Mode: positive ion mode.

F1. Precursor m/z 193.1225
193.1225 100 C12H17O2+ (precursor)
177.0912 7 C11H13O2+
149.0603 1 C9H9O2+
137.0598 2 C8H9O2+
135.0442 14 C8H7O2+
131.0852 1 C10H11+
58.0656 4
57.0704 11 C4H9+
Annotation: Ion C12H17O2+, likely [M+H]+ of C12H16O2; structure open. Confidence 0.92. It comes off at 276 s.

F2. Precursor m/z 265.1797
232.1696 7
209.1176 33 C12H17O3+
191.1069 19 C12H15O2+
176.1072 8
163.1121 6 C11H15O+
153.0547 7 C8H9O3+
149.0963 11 C10H13O+
135.1172 4 C10H15+
123.0442 100 C7H7O2+
121.1013 6 C9H13+
95.0855 5 C7H11+
95.0493 18 C6H7O+
67.0546 11 C5H7+
57.0704 33 C4H9+
Annotation: Composition C16H25O3+; not identified further. Confidence 1.00. It comes off at 276 s.

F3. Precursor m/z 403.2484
403.2477 66 C24H35O5+ (precursor)
385.2369 8 C24H33O4+
357.2430 8 C23H33O3+
329.1747 50 C20H25O4+
319.1898 9 C19H27O4+
311.1633 9
301.1790 13 C19H25O3+
287.1643 23 C18H23O3+
283.1694 16 C19H23O2+
273.1123 11 C16H17O4+
259.1689 14 C17H23O2+
245.1172 12 C15H17O3+
231.1020 15 C14H15O3+
217.1220 8 C14H17O2+
167.1071 12 C10H15O2+
165.0912 12 C10H13O2+
71.0859 14 C5H11+
57.0704 100 C4H9+
Annotation: Composition C24H35O5+; not identified further. Confidence 1.00. It comes off at 282 s.

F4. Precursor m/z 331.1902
314.1827 13
313.1794 100 C20H25O3+
275.1279 8 C16H19O4+
269.1898 21 C19H25O+
257.1173 18 C16H17O3+
254.1666 8
213.1276 6 C15H17O+
211.1119 6 C15H15O+
57.0704 11 C4H9+
Annotation: Ion C20H27O4+, likely [M+H]+ of C20H26O4; structure open. Confidence 0.92. It comes off at 289 s.

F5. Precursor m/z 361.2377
361.2369 6 C22H33O4+ (precursor)
330.2145 10
329.2112 100 C21H29O3+
233.1537 6 C15H21O2+
155.0705 12 C8H11O3+
57.0704 16 C4H9+
Annotation: Ion C22H33O4+, likely [M+H]+ of C22H32O4; structure open. Confidence 0.98. It comes off at 295 s.

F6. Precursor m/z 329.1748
329.1743 7 C20H25O4+ (precursor)
301.1782 9 C19H25O3+
283.1700 7 C19H23O2+
274.1152 9
273.1121 98 C16H17O4+
272.1360 13
255.1019 11 C16H15O3+
245.1174 25 C15H17O3+
241.1126 7
240.1103 44
239.1069 15 C16H15O2+
238.1306 7
228.1104 10
227.1069 15 C15H15O2+
217.1228 14 C14H17O2+
215.1023 7
58.0738 22
57.0704 100 C4H9+
Annotation: Composition C20H25O4+; not identified further. Confidence 1.00. It comes off at 296 s.

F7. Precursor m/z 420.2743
403.2483 40 C24H35O5+
348.1892 9
347.1859 100 C20H27O5+
343.2273 50 C22H31O3+
292.1264 6
291.1225 73 C16H19O5+
287.1638 18 C18H23O3+
259.0963 6
235.0603 86 C12H11O5+
234.1934 6
217.0498 25 C12H9O4+
203.0341 21 C11H7O4+
197.0810 10 C10H13O4+
189.0550 6 C11H9O3+
175.0391 29 C10H7O3+
169.0860 10 C9H13O3+
109.0649 13 C7H9O+
57.0704 27 C4H9+
Annotation: Ion C24H38NO5+, likely [M+NH4]+ of C24H34O5; structure open. Confidence 0.99. It comes off at 297 s.

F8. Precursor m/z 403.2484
403.2481 83 C24H35O5+ (precursor)
371.2219 5 C23H31O4+
347.1859 10 C20H27O5+
331.2273 5 C21H31O3+
329.1743 5 C20H25O4+
319.1904 13 C19H27O4+
303.1592 6 C18H23O4+
301.1797 8 C19H25O3+
275.1642 9 C17H23O3+
273.1121 8 C16H17O4+
263.1278 8 C15H19O4+
247.0970 4 C14H15O4+
245.1177 4 C15H17O3+
233.1537 12 C15H21O2+
233.1178 13 C14H17O3+
57.0704 100 C4H9+
Annotation: Ion formula probably C24H35O5+. Confidence 0.84. It comes off at 304 s.

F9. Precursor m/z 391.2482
347.2237 5 C21H31O4+
307.1910 8 C18H27O4+
277.1799 11 C17H25O3+
265.1799 53 C16H25O3+
247.1691 7 C16H23O2+
193.1220 14 C12H17O2+
191.1066 10 C12H15O2+
167.0340 12 C8H7O4+
149.0236 100 C8H5O3+
127.0755 54 C7H11O2+
109.1016 5 C8H13+
109.0650 6 C7H9O+
95.0856 6 C7H11+
83.0858 6 C6H11+
81.0701 11 C6H9+
71.0859 18 C5H11+
69.0702 15 C5H9+
57.0704 95 C4H9+
Annotation: Composition C23H35O5+; not identified further. Confidence 0.99. It comes off at 315 s.

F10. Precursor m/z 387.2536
387.2525 40 C24H35O4+ (precursor)
369.2442 5 C24H33O3+
330.2079 7
313.1800 19 C20H25O3+
303.1950 13 C19H27O3+
297.2429 5
285.1853 7 C19H25O2+
279.2313 7 C18H31O2+
274.1432 6
257.1172 14 C16H17O3+
247.1331 24 C15H19O3+
229.1225 14 C15H17O2+
201.1268 6 C14H17O+
119.0491 4 C8H7O+
95.0854 4 C7H11+
57.0704 100 C4H9+
Annotation: Composition C24H35O4+; not identified further. Confidence 1.00. It comes off at 316 s.

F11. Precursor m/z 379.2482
379.2485 100 C22H35O5+ (precursor)
361.2378 38 C22H33O4+
323.1856 15 C18H27O5+
304.2393 23 C20H32O2+•
289.2157 11 C19H29O2+
287.2350 9
286.2289 30 C20H30O+•
271.2056 19 C19H27O+
249.1851 12 C16H25O2+
233.1537 14 C15H21O2+
223.1697 15 C14H23O2+
221.1176 39 C13H17O3+
193.1225 11 C12H17O2+
177.0912 17 C11H13O2+
167.1069 30 C10H15O2+
165.0549 52 C9H9O3+
147.0440 9 C9H7O2+
57.0704 77 C4H9+
Annotation: Composition C22H35O5+; not identified further. Confidence 1.00. It comes off at 319 s.

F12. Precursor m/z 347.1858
347.1855 6 C20H27O5+ (precursor)
329.1745 8 C20H25O4+
274.1158 5
273.1121 53 C16H17O4+
263.1277 11 C15H19O4+
255.1020 5
245.1173 18 C15H17O3+
235.1332 7 C14H19O3+
231.1015 7 C14H15O3+
227.1073 4 C15H15O2+
217.1227 32 C14H17O2+
201.1278 5 C14H17O+
199.1122 6 C14H15O+
189.1276 21 C13H17O+
161.0961 5 C11H13O+
151.0966 5 C6H15O4+
89.0598 7
57.0704 100 C4H9+
Annotation: Composition C20H27O5+; not identified further. Confidence 1.00. It comes off at 325 s.

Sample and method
Source given for the study: environmental samples
Mass spectrometer: Q Exactive
Preparation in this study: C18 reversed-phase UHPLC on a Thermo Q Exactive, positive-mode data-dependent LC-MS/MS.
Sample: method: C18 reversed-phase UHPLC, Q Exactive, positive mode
Title: EMP 500 Metabolomics
Keywords: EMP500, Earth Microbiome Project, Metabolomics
